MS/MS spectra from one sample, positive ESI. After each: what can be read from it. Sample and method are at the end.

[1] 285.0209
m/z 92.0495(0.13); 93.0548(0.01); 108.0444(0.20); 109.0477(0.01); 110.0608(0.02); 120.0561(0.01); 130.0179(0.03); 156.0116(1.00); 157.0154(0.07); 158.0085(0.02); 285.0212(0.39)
Neutral formula C10H9ClN4O2S ([M+H]+); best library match Sulfachloropyridazine, SMILES Nc1ccc(S(=O)(=O)Nc2ccc(Cl)nn2)cc1. The spectrum does not separate it from Sulfaclozine (Nc1ccc(S(=O)(=O)Nc2cncc(Cl)n2)cc1). (Benzenoids > Benzene and substituted derivatives). RT = 176 s

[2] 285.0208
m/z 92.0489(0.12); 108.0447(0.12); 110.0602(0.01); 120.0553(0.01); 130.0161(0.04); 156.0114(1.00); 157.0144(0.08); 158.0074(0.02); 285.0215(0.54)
[M+H]+, C10H9ClN4O2S, Nc1ccc(S(=O)(=O)Nc2ccc(Cl)nn2)cc1, Sulfachloropyridazine [level 2] The spectrum does not separate it from Sulfaclozine (Nc1ccc(S(=O)(=O)Nc2cncc(Cl)n2)cc1). Class: Benzene and substituted derivatives. RT = 177 s

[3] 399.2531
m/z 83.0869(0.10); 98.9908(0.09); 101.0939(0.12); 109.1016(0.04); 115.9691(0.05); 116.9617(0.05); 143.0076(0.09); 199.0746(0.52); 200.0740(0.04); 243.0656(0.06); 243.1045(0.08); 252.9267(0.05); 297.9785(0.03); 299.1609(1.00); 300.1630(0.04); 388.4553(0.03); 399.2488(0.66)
Level 2: Tri(butoxyethyl)phosphate | C18H39O7P | [M+H]+ | C(CC)COCCOP(=O)(OCCOCCCC)OCCOCCCC The spectrum does not separate it from CCCCOC(C)OP(=O)(OC(C)OCCCC)OC(C)OCCCC. Class: Organic acids and derivatives / Organic phosphoric acids and derivatives. RT = 492 s

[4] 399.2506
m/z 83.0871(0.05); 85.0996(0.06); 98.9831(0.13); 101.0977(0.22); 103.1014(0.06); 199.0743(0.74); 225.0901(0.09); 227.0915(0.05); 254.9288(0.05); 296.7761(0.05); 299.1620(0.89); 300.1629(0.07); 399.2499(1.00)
Tri(butoxyethyl)phosphate, C18H39O7P, [M+H]+, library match (level 2). SMILES CCCCOCCOP(=O)(OCCOCCCC)OCCOCCCC. Class: Organic acids and derivatives > Organic phosphoric acids and derivatives. RT = 501 s

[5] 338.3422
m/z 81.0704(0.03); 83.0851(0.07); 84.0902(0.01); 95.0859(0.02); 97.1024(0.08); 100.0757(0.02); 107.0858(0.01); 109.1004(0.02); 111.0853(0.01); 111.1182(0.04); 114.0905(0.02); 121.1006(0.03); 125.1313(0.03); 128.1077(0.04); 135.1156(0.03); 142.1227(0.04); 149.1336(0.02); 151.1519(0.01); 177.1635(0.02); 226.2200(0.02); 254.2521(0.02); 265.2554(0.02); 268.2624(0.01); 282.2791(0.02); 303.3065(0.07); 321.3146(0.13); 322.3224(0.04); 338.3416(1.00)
Likely formula C22H43NO ([M+H]+, ion C22H44NO+). Likely class: Fatty Acyls. Estimated probability 0.97. RT = 503 s

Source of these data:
Source: Homo sapiens
Acquired on: maXis
Study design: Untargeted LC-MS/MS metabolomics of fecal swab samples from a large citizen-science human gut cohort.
Material: feces
Extract: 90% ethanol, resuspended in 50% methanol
Project: AmericanGut3K dataset
